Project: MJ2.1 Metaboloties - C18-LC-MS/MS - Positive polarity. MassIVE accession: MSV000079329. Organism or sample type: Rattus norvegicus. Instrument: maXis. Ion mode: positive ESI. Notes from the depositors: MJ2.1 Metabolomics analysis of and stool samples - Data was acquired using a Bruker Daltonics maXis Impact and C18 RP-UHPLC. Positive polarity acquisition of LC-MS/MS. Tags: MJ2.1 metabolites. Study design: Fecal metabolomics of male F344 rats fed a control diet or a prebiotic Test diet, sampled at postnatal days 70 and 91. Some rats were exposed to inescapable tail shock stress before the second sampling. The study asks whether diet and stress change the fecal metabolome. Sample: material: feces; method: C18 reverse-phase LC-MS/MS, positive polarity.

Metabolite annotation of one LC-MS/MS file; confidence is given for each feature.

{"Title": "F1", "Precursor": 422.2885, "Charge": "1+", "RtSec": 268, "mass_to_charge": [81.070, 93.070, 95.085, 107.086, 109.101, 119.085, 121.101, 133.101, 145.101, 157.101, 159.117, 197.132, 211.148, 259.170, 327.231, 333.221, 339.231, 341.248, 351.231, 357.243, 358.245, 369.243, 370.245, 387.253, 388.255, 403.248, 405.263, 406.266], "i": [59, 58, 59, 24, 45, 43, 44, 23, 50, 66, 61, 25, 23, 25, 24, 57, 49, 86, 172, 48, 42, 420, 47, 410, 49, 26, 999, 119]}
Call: Level 3: related to the [M+NH4]+ ion of Digitoxigenin, CC12CCC(O)CC1CCC1C2CCC2(C)C(C3=CC(=O)OC3)CCC12O, with +CH2O (+30.0106 Da). That gives C24H36O5 ([M+NH4]+). The formula is firmer than the structure.
Annotated peaks: 405.263 C24H37O5+ | 387.253 C24H35O4+ | 369.243 C24H33O3+ | 357.243 C23H33O3+ | 351.231 C24H31O2+ | 339.231 C23H31O2+ | 159.117 C12H15+ | 157.101 C12H13+ | 145.101 C11H13+ | 133.101 C10H13+ | 121.101 C9H13+ | 119.085 C9H11+ | 109.101 C8H13+ | 107.086 C8H11+ | 95.085 C7H11+ | 93.070 C7H9+ | 81.070 C6H9+

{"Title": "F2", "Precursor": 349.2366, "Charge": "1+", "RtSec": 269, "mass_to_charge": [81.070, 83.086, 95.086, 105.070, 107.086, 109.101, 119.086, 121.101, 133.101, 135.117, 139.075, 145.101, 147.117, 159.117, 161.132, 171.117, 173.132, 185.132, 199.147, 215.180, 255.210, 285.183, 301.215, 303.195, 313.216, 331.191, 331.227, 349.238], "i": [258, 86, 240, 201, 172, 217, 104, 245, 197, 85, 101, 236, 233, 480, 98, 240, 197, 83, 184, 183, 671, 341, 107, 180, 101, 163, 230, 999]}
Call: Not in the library, but it fragments like Dihydrotestosterone (CC12CCC3C(CCC4CC(=O)CCC43C)C1CCC2O) offset by +58.0055 = +C2H2O2. Likely C21H32O4, observed as [M+H]+. The link is tentative.
Annotated peaks: 349.238 C21H33O4+ precursor | 331.227 C21H31O3+ | 313.216 C21H29O2+ | 285.183 C19H25O2+ | 255.210 C19H27+ | 215.180 C16H23+ | 199.147 C15H19+ | 185.132 C14H17+ | 173.132 C13H17+ | 171.117 C13H15+ | 161.132 C12H17+ | 159.117 C12H15+ | 147.117 C11H15+ | 145.101 C11H13+ | 139.075 C8H11O2+ | 135.117 C10H15+ | 133.101 C10H13+ | 121.101 C9H13+ | 119.086 C9H11+ | 109.101 C8H13+ | 107.086 C8H11+ | 105.070 C8H9+ | 95.086 C7H11+ | 83.086 C6H11+ | 81.070 C6H9+

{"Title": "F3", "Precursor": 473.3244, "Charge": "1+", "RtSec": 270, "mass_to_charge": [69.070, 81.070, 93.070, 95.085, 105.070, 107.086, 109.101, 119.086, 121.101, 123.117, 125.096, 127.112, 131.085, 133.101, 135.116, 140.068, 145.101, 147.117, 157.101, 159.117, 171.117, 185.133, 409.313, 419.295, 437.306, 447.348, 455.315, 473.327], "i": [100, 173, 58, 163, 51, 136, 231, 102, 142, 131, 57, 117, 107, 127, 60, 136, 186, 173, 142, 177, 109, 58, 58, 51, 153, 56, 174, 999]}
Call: The ion is C29H45O5+. (p = 0.92).
Annotated peaks: 473.327 C29H45O5+ precursor | 455.315 C29H43O4+ | 437.306 C29H41O3+ | 419.295 C29H39O2+ | 185.133 C14H17+ | 171.117 C13H15+ | 159.117 C12H15+ | 157.101 C12H13+ | 147.117 C11H15+ | 145.101 C11H13+ | 135.116 C10H15+ | 133.101 C10H13+ | 131.085 C10H11+ | 127.112 C8H15O+ | 125.096 C8H13O+ | 123.117 C9H15+ | 121.101 C9H13+ | 119.086 C9H11+ | 109.101 C8H13+ | 107.086 C8H11+ | 105.070 C8H9+ | 95.085 C7H11+ | 93.070 C7H9+ | 81.070 C6H9+ | 69.070 C5H9+

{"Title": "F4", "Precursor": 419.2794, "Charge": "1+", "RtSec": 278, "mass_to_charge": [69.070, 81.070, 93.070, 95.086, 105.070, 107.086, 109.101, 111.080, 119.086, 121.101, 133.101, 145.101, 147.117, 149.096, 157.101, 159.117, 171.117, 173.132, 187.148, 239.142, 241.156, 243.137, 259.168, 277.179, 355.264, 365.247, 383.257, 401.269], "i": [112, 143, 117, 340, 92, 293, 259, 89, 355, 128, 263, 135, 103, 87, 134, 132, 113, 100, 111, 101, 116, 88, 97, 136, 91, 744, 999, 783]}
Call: Level 3: related to the [M+H-H2O]+ ion of cholic acid, CC(CCC(=O)O)C1CCC2C3C(O)CC4CC(O)CCC4(C)C3CC(O)C12C, with +CO (+27.9949 Da). That gives C25H39O5+. The link is tentative.
Annotated peaks: 401.269 C25H37O4+ | 383.257 C25H35O3+ | 365.247 C25H33O2+ | 355.264 C24H35O2+ | 259.168 C17H23O2+ | 187.148 C14H19+ | 173.132 C13H17+ | 171.117 C13H15+ | 159.117 C12H15+ | 157.101 C12H13+ | 149.096 C10H13O+ | 147.117 C11H15+ | 145.101 C11H13+ | 133.101 C10H13+ | 121.101 C9H13+ | 119.086 C9H11+ | 111.080 C7H11O+ | 109.101 C8H13+ | 107.086 C8H11+ | 105.070 C8H9+ | 95.086 C7H11+ | 93.070 C7H9+ | 81.070 C6H9+ | 69.070 C5H9+

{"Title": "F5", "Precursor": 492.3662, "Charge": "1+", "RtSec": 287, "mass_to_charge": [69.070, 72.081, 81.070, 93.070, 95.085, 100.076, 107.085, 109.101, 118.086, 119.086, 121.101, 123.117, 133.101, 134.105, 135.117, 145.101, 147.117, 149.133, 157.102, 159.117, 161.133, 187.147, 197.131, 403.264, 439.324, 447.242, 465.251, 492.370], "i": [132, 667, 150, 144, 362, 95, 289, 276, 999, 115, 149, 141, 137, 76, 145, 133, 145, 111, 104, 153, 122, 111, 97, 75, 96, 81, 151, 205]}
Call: Best ion formula, uncertain: C29H50NO5+. (p = 0.88).
Annotated peaks: 492.370 C29H50NO5+ precursor | 187.147 C14H19+ | 161.133 C12H17+ | 159.117 C12H15+ | 157.102 C12H13+ | 149.133 C11H17+ | 147.117 C11H15+ | 145.101 C11H13+ | 135.117 C10H15+ | 133.101 C10H13+ | 123.117 C9H15+ | 121.101 C9H13+ | 119.086 C9H11+ | 118.086 C5H12NO2+ | 109.101 C8H13+ | 107.085 C8H11+ | 100.076 C5H10NO+ | 95.085 C7H11+ | 93.070 C7H9+ | 81.070 C6H9+ | 72.081 C4H10N+ | 69.070 C5H9+

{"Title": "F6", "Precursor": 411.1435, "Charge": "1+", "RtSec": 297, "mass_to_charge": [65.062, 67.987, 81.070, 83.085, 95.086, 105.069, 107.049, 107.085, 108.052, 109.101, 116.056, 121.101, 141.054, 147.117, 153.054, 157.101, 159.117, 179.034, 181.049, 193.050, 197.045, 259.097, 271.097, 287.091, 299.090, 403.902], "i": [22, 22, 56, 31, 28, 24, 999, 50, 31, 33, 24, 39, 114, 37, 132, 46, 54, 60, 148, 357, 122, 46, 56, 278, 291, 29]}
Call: C23H23O7+; most likely C23H22O7 as [M+H]+. No structure assigned. Likely class: Diarylheptanoids. (p = 0.98).
Ranked candidates for C23H22O7 [M+H]+: COc1cc(O)c(Cc2ccccc2O)c(O)c1C(=O)C(O)Cc1ccc(O)cc1 (in silico) 0.15 | other 0.85
Annotated peaks: 299.090 C17H15O5+ | 287.091 C16H15O5+ | 271.097 C16H15O4+ | 259.097 C15H15O4+ | 197.045 C9H9O5+ | 193.050 C10H9O4+ | 181.049 C9H9O4+ | 179.034 C9H7O4+ | 159.117 C12H15+ | 157.101 C12H13+ | 153.054 C8H9O3+ | 141.054 C7H9O3+ | 107.085 C8H11+ | 107.049 C7H7O+ | 81.070 C6H9+

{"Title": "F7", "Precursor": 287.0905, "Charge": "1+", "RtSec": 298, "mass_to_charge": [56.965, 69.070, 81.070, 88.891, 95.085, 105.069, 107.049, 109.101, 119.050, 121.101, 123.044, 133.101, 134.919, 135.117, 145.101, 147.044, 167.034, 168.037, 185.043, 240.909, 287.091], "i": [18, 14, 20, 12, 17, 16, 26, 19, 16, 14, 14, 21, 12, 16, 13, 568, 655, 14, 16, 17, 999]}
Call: The ion is C16H15O5+. Likely class: Flavonoids. (p = 1.00).
Annotated peaks: 287.091 C16H15O5+ precursor | 167.034 C8H7O4+ | 147.044 C9H7O2+ | 107.049 C7H7O+

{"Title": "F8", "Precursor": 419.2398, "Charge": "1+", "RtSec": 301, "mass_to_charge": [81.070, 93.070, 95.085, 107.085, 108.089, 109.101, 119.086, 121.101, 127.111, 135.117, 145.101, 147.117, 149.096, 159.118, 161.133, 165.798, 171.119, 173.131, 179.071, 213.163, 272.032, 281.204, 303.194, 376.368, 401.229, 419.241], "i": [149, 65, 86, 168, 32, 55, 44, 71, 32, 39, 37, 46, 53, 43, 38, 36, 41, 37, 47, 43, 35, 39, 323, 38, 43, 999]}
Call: C22H36NaO6+; most likely C22H36O6 as [M+Na]+. No structure assigned. (p = 0.92).
Annotated peaks: 419.241 C22H36NaO6+ precursor | 401.229 C22H34NaO5+ | 213.163 C16H21+ | 179.071 C10H11O3+ | 161.133 C12H17+ | 149.096 C10H13O+ | 147.117 C11H15+ | 145.101 C11H13+ | 135.117 C10H15+ | 127.111 C8H15O+ | 121.101 C9H13+ | 119.086 C9H11+ | 109.101 C8H13+ | 107.085 C8H11+ | 95.085 C7H11+ | 93.070 C7H9+ | 81.070 C6H9+

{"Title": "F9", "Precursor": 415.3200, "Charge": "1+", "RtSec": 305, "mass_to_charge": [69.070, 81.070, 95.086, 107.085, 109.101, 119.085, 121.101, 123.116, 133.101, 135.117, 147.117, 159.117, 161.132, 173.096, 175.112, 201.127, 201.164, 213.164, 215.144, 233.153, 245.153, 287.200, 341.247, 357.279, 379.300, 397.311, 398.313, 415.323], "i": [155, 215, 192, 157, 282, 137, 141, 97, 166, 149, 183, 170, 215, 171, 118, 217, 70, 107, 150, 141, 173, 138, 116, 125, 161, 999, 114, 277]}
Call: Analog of zymosterone (CC(C)=CCCC(C)C1CCC2C3=C(CCC21C)C1(C)CCC(=O)CC1CC3); mass difference +31.9898, +O2. Likely C27H42O3, observed as [M+H]+. The link is tentative.
Annotated peaks: 415.323 C27H43O3+ precursor | 397.311 C27H41O2+ | 357.279 C24H37O2+ | 341.247 C23H33O2+ | 287.200 C19H27O2+ | 245.153 C16H21O2+ | 233.153 C15H21O2+ | 213.164 C16H21+ | 201.164 C15H21+ | 161.132 C12H17+ | 159.117 C12H15+ | 147.117 C11H15+ | 135.117 C10H15+ | 133.101 C10H13+ | 123.116 C9H15+ | 121.101 C9H13+ | 119.085 C9H11+ | 109.101 C8H13+ | 107.085 C8H11+ | 95.086 C7H11+ | 81.070 C6H9+ | 69.070 C5H9+

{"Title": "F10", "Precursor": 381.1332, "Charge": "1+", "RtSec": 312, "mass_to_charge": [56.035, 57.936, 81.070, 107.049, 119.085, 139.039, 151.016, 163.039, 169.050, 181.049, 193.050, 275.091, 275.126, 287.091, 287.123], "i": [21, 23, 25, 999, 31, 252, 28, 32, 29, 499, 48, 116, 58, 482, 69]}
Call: The ion is C22H21O6+. Likely class: Diarylheptanoids. (p = 0.99).
Annotated peaks: 287.091 C16H15O5+ | 275.091 C15H15O5+ | 193.050 C10H9O4+ | 181.049 C9H9O4+ | 139.039 C7H7O3+ | 107.049 C7H7O+

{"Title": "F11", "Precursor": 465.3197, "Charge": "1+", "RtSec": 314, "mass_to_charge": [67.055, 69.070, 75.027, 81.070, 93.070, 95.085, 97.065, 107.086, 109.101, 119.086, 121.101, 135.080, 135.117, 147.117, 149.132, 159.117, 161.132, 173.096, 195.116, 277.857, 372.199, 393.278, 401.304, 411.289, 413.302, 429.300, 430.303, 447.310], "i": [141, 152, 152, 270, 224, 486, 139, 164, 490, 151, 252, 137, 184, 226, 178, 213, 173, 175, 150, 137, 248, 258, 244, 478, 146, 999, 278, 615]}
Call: The ion is C27H45O6+. (p = 1.00).
Annotated peaks: 447.310 C27H43O5+ | 429.300 C27H41O4+ | 411.289 C27H39O3+ | 401.304 C26H41O3+ | 393.278 C27H37O2+ | 195.116 C15H15+ | 173.096 C12H13O+ | 161.132 C12H17+ | 159.117 C12H15+ | 149.132 C11H17+ | 147.117 C11H15+ | 135.117 C10H15+ | 135.080 C9H11O+ | 121.101 C9H13+ | 119.086 C9H11+ | 109.101 C8H13+ | 107.086 C8H11+ | 97.065 C6H9O+ | 95.085 C7H11+ | 93.070 C7H9+ | 81.070 C6H9+ | 69.070 C5H9+ | 67.055 C5H7+

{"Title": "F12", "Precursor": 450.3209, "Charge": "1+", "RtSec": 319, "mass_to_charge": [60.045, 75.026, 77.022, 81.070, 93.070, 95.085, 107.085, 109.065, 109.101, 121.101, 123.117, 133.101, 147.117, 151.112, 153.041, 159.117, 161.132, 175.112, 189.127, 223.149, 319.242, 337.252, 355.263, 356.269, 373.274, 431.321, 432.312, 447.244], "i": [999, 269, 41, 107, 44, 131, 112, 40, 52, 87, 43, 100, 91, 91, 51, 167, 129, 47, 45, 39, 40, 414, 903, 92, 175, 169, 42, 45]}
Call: Best ion formula, uncertain: C26H44NO5+. Likely class: Steroids and steroid derivatives. (p = 0.78).
Annotated peaks: 432.312 C26H42NO4+ | 373.274 C24H37O3+ | 355.263 C24H35O2+ | 337.252 C24H33O+ | 319.242 C24H31+ | 189.127 C13H17O+ | 175.112 C12H15O+ | 161.132 C12H17+ | 159.117 C12H15+ | 151.112 C10H15O+ | 147.117 C11H15+ | 133.101 C10H13+ | 123.117 C9H15+ | 121.101 C9H13+ | 109.101 C8H13+ | 109.065 C7H9O+ | 107.085 C8H11+ | 95.085 C7H11+ | 93.070 C7H9+ | 81.070 C6H9+

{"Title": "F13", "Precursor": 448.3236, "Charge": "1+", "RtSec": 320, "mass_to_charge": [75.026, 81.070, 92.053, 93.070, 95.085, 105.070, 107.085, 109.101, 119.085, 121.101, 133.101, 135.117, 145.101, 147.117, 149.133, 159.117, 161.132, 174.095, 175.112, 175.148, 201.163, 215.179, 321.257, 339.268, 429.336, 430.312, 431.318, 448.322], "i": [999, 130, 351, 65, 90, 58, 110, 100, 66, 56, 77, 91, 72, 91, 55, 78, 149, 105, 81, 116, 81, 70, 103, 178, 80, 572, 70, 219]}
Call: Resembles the [M+H-H2O]+ spectrum of Met-HDCA (CSCCC(NC(=O)CCC(C)C1CCC2C3CC(O)C4CC(O)CCC4(C)C3CCC12C)C(=O)O, m/z 506.3299); the precursor differs by -C2H2O2. Ion formula C27H46NO2S+. The scaffold is a hypothesis.
Annotated peaks: 448.322 C27H46NO2S+ precursor | 430.312 C27H44NOS+ | 339.268 C24H35O+ | 321.257 C24H33+ | 215.179 C16H23+ | 201.163 C15H21+ | 175.148 C13H19+ | 174.095 C8H16NOS+ | 161.132 C12H17+ | 159.117 C12H15+ | 149.133 C11H17+ | 147.117 C11H15+ | 145.101 C11H13+ | 135.117 C10H15+ | 133.101 C10H13+ | 121.101 C9H13+ | 119.085 C9H11+ | 109.101 C8H13+ | 107.085 C8H11+ | 105.070 C8H9+ | 95.085 C7H11+ | 93.070 C7H9+ | 92.053 C3H10NS+ | 81.070 C6H9+ | 75.026 C3H7S+

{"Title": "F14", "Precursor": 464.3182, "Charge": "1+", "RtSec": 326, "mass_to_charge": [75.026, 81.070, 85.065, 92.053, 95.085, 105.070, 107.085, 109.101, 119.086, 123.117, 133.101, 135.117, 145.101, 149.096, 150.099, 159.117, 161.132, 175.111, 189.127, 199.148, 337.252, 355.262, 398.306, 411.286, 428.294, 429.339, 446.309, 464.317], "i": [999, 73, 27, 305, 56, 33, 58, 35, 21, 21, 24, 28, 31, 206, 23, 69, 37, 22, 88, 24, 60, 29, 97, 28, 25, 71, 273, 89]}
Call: Best ion formula, uncertain: C27H46NO3S+. (p = 0.80).
Annotated peaks: 464.317 C27H46NO3S+ precursor | 446.309 C27H44NO2S+ | 398.306 C26H40NO2+ | 337.252 C24H33O+ | 189.127 C13H17O+ | 159.117 C12H15+ | 149.096 C10H13O+ | 107.085 C8H11+ | 95.085 C7H11+ | 92.053 C3H10NS+ | 81.070 C6H9+ | 75.026 C3H7S+

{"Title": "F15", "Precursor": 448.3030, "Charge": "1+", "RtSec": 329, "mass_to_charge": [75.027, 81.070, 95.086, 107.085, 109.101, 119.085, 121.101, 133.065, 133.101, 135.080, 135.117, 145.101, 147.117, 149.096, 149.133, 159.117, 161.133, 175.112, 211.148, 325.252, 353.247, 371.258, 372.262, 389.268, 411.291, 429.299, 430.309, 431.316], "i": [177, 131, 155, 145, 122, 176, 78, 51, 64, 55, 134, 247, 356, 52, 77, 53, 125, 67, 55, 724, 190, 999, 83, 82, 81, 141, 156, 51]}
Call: C26H42NO5+; most likely C26H38O5 as [M+NH4]+. No structure assigned. Likely class: Steroids and steroid derivatives. (p = 0.83).
Annotated peaks: 389.268 C24H37O4+ | 371.258 C24H35O3+ | 353.247 C24H33O2+ | 325.252 C23H33O+ | 211.148 C16H19+ | 175.112 C12H15O+ | 161.133 C12H17+ | 159.117 C12H15+ | 149.133 C11H17+ | 149.096 C10H13O+ | 147.117 C11H15+ | 145.101 C11H13+ | 135.117 C10H15+ | 135.080 C9H11O+ | 133.101 C10H13+ | 133.065 C9H9O+ | 121.101 C9H13+ | 119.085 C9H11+ | 109.101 C8H13+ | 107.085 C8H11+ | 95.086 C7H11+ | 81.070 C6H9+

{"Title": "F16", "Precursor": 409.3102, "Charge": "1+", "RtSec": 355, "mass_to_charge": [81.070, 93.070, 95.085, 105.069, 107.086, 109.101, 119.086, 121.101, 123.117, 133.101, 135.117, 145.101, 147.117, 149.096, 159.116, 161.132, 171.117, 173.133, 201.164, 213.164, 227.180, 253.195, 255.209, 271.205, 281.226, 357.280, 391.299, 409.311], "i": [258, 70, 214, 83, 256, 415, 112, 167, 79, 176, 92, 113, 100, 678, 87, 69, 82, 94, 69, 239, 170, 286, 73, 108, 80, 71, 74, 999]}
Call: The ion is C28H41O2+. This ion alone may not settle the call. (p = 0.93).
Annotated peaks: 409.311 C28H41O2+ precursor | 391.299 C28H39O+ | 357.280 C24H37O2+ | 281.226 C21H29+ | 271.205 C19H27O+ | 253.195 C19H25+ | 227.180 C17H23+ | 213.164 C16H21+ | 201.164 C15H21+ | 173.133 C13H17+ | 171.117 C13H15+ | 161.132 C12H17+ | 159.116 C12H15+ | 149.096 C10H13O+ | 147.117 C11H15+ | 145.101 C11H13+ | 135.117 C10H15+ | 133.101 C10H13+ | 123.117 C9H15+ | 121.101 C9H13+ | 119.086 C9H11+ | 109.101 C8H13+ | 107.086 C8H11+ | 105.069 C8H9+ | 95.085 C7H11+ | 93.070 C7H9+ | 81.070 C6H9+

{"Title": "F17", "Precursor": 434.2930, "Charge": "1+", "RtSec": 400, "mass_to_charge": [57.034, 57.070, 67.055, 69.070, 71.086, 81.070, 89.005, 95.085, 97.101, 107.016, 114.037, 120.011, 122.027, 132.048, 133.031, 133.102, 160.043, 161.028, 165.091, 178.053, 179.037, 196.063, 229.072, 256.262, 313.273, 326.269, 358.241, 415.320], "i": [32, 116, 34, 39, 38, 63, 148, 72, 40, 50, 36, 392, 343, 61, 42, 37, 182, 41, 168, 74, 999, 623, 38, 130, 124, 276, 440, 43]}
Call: C22H44NO5S+; most likely C22H43NO5S as [M+H]+. No structure assigned. Likely class: Carboxylic acids and derivatives. (p = 0.98).
Ranked candidates for C22H43NO5S [M+H]+: CCCCCCCCCCCCCCCC(=O)NC(CSCC(O)CO)C(=O)O 0.50 | CCCCCCCCCCCCCCCC(=O)NC(CSC(CO)CO)C(=O)O 0.09 | other 0.41
Annotated peaks: 358.241 C19H36NO3S+ | 326.269 C19H36NO3+ | 313.273 C19H37O3+ | 256.262 C16H34NO+ | 196.063 C6H14NO4S+ | 179.037 C6H11O4S+ | 178.053 C6H12NO3S+ | 165.091 C10H13O2+ | 160.043 C6H10NO2S+ | 133.031 C5H9O2S+ | 132.048 C5H10NOS+ | 122.027 C3H8NO2S+ | 120.011 C3H6NO2S+ | 107.016 C3H7O2S+ | 97.101 C7H13+ | 95.085 C7H11+ | 89.005 C3H5OS+ | 81.070 C6H9+ | 57.070 C4H9+

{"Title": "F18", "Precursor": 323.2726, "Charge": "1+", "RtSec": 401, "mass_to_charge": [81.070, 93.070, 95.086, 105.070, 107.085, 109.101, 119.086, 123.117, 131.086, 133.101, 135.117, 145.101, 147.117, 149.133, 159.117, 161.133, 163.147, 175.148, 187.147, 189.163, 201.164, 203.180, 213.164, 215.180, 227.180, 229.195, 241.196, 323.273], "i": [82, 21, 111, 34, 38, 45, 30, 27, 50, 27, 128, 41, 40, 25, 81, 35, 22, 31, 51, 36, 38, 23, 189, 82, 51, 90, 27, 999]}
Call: The ion is C24H35+. (p = 0.94).
Annotated peaks: 323.273 C24H35+ precursor | 241.196 C18H25+ | 229.195 C17H25+ | 227.180 C17H23+ | 215.180 C16H23+ | 213.164 C16H21+ | 203.180 C15H23+ | 201.164 C15H21+ | 189.163 C14H21+ | 187.147 C14H19+ | 175.148 C13H19+ | 161.133 C12H17+ | 159.117 C12H15+ | 149.133 C11H17+ | 147.117 C11H15+ | 145.101 C11H13+ | 135.117 C10H15+ | 133.101 C10H13+ | 131.086 C10H11+ | 123.117 C9H15+ | 119.086 C9H11+ | 109.101 C8H13+ | 107.085 C8H11+ | 105.070 C8H9+ | 95.086 C7H11+ | 93.070 C7H9+ | 81.070 C6H9+

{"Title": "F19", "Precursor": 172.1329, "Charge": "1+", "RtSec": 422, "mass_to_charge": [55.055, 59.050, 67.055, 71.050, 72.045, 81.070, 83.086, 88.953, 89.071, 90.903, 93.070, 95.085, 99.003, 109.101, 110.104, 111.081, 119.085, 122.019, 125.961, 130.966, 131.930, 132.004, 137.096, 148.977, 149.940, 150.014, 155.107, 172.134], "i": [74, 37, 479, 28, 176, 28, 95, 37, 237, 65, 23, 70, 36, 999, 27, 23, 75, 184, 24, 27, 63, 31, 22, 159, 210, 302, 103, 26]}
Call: C9H18NO2+; most likely C9H14O2 as [M+NH4]+. No structure assigned. (p = 0.93).
Annotated peaks: 172.134 C9H18NO2+ precursor | 155.107 C9H15O2+ | 119.085 C9H11+ | 109.101 C8H13+ | 95.085 C7H11+ | 83.086 C6H11+ | 67.055 C5H7+ | 55.055 C4H7+

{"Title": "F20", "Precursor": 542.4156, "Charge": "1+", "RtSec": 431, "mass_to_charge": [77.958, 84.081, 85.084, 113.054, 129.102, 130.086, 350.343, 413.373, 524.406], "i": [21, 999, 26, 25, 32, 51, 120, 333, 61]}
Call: C29H56N3O6+; most likely C29H55N3O6 as [M+H]+. No structure assigned. Likely class: Carboxylic acids and derivatives. (p = 0.99).
Ranked candidates for C29H55N3O6 [M+H]+: CCCCCCCCCCCCCCCCCC(=O)NCCCCC(NC(=O)CCC(N)C(=O)O)C(=O)O (in silico) 0.13 | other 0.87
Annotated peaks: 524.406 C29H54N3O5+ | 413.373 C24H49N2O3+ | 350.343 C23H44NO+ | 130.086 C6H12NO2+ | 84.081 C5H10N+

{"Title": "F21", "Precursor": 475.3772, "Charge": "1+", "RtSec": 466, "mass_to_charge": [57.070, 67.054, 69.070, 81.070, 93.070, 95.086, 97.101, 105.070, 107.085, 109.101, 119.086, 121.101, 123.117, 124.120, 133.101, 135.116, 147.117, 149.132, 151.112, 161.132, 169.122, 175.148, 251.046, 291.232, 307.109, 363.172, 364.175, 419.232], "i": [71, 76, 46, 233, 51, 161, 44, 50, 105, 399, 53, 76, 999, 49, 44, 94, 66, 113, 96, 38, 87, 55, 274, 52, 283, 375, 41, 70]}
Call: The ion is C30H51O4+. (p = 0.98).
Annotated peaks: 291.232 C19H31O2+ | 175.148 C13H19+ | 169.122 C10H17O2+ | 151.112 C10H15O+ | 149.132 C11H17+ | 147.117 C11H15+ | 135.116 C10H15+ | 133.101 C10H13+ | 123.117 C9H15+ | 121.101 C9H13+ | 119.086 C9H11+ | 109.101 C8H13+ | 107.085 C8H11+ | 105.070 C8H9+ | 97.101 C7H13+ | 95.086 C7H11+ | 93.070 C7H9+ | 81.070 C6H9+ | 69.070 C5H9+ | 67.054 C5H7+ | 57.070 C4H9+

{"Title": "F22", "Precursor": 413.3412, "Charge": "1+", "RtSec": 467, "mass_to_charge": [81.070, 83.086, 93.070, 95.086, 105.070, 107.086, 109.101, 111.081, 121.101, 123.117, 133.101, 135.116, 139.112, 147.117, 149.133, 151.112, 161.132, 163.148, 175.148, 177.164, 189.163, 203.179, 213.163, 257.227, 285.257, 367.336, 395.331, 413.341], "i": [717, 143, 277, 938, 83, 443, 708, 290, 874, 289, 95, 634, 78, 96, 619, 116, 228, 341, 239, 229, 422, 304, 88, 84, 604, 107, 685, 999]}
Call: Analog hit: 24(S)-hydroxycholesterol | CC(C)C(O)CCC(C)C1CCC2C3CC=C4CC(O)CCC4(C)C3CCC12C | [M+H-H2O]+ | delta +27.9949 | +CO. Ion formula C28H45O2+. The scaffold is a hypothesis.
Annotated peaks: 413.341 C28H45O2+ precursor | 395.331 C28H43O+ | 367.336 C27H43+ | 285.257 C21H33+ | 257.227 C19H29+ | 213.163 C16H21+ | 203.179 C15H23+ | 189.163 C14H21+ | 177.164 C13H21+ | 175.148 C13H19+ | 163.148 C12H19+ | 161.132 C12H17+ | 151.112 C10H15O+ | 149.133 C11H17+ | 147.117 C11H15+ | 139.112 C9H15O+ | 135.116 C10H15+ | 133.101 C10H13+ | 123.117 C9H15+ | 121.101 C9H13+ | 111.081 C7H11O+ | 109.101 C8H13+ | 107.086 C8H11+ | 105.070 C8H9+ | 95.086 C7H11+ | 93.070 C7H9+ | 83.086 C6H11+ | 81.070 C6H9+
